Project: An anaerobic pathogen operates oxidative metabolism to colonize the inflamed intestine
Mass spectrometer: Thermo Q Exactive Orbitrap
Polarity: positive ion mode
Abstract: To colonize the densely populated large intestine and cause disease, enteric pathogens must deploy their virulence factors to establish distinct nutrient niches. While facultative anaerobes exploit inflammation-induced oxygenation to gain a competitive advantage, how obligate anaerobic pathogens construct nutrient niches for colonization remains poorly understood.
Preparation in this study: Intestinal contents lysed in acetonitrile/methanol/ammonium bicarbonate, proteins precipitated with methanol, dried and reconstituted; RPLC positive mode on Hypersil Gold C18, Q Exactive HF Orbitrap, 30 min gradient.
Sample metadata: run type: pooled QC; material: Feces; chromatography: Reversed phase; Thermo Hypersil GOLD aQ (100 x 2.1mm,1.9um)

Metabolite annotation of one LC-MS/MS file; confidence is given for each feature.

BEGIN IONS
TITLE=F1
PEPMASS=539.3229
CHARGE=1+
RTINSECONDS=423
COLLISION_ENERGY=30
539.323 100 C30H43N4O5+ (precursor)
191.070 22 C11H11O3+
147.044 16 C9H7O2+
129.139 16 C7H17N2+
248.128 14 C14H18NO3+
112.112 12 C7H14N+
319.202 8 C18H27N2O3+
204.102 5 C12H14NO2+
247.144 4 C14H19N2O2+
360.228 4 C20H30N3O3+ (loss of C10H13NO2)
END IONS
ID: C30H43N4O5+; most likely C30H42N4O5 as [M+H]+. No structure assigned.
Ranked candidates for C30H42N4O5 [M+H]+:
COc1ccc(C=CC(=O)N2CCCCNCCCNC(c3ccc(O)cc3)CC(=O)NCCC2)cc1OC (in silico) (0.13)
other (0.87)

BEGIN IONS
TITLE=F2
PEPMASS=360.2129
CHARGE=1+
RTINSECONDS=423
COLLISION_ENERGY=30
86.097 100 C5H12N+
243.134 40 C11H19N2O4+ (loss of C5H11NO2)
247.130 37 C10H19N2O5+ (loss of C6H11NO)
229.118 32 C10H17N2O4+ (loss of C6H13NO2)
215.139 25 C10H19N2O3+ (loss of C6H11NO3)
201.123 21 C9H17N2O3+ (loss of C7H13NO3)
360.212 20 C16H30N3O6+ (precursor)
183.113 11 C9H15N2O2+ (loss of C7H15NO4)
70.065 10 C4H8N+
132.102 10 C6H14NO2+
END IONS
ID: C16H30N3O6+; most likely C16H29N3O6 as [M+H]+. No structure assigned.
Ranked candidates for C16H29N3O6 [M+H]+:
Ile-Glu-Val, CCC(C)C(N)C(=O)NC(CCC(=O)O)C(=O)NC(C(=O)O)C(C)C (0.43)
Leu-Glu-Val, CC(C)CC(N)C(=O)NC(CCC(=O)O)C(=O)NC(C(=O)O)C(C)C (0.09)
other (0.48)

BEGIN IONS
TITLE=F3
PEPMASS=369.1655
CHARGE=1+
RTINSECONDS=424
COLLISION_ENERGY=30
181.050 100 C9H9O4+ (loss of C8H16N2O3)
369.165 13 C17H25N2O7+ (precursor)
264.123 12 C14H18NO4+ (loss of C3H7NO3)
189.123 10 C8H17N2O3+ (loss of C9H8O4)
129.102 7 C6H13N2O+
171.113 4 C8H15N2O2+ (loss of C9H10O5)
84.081 3
351.154 3
END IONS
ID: C17H25N2O7+; most likely C17H24N2O7 as [M+H]+. No structure assigned. Class: Carboxylic acids and derivatives.
Ranked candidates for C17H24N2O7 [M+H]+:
COc1cc(C(=O)NCCCCC(NC(C)=O)C(=O)O)cc(OC)c1O (in silico) (0.21)
other (0.79)

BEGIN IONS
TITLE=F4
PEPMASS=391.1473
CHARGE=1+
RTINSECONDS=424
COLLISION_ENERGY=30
391.147 100 C17H24N2NaO7+ (precursor)
303.132 12 C14H20N2NaO4+ (loss of C3H4O3)
149.023 6 C8H5O3+
86.097 5 C5H12N+
304.116 4 C14H19NNaO5+ (loss of C3H5NO2)
70.065 3 C4H8N+
84.081 2 C5H10N+
157.133 2 C8H17N2O+
203.031 1 C9H8NaO4+ (loss of C8H16N2O3)
116.070 1 C5H10NO2+
END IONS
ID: C17H24N2NaO7+; most likely C17H24N2O7 as [M+Na]+. No structure assigned. This ion alone may not settle the call.

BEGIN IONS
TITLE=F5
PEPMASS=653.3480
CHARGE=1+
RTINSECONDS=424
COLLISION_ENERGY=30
653.349 100 C28H50N6NaO10+ (precursor)
425.235 14 C15H33N6O8+
478.301 12
379.232 10
70.065 10 C4H8N+
524.306 10 C23H43N5NaO7+ (loss of C5H7NO3)
312.152 7
86.097 6 C5H12N+
381.211 5
84.081 5 C5H10N+
END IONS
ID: C28H50N6NaO10+; most likely C28H50N6O10 as [M+Na]+. No structure assigned. This ion alone may not settle the call.
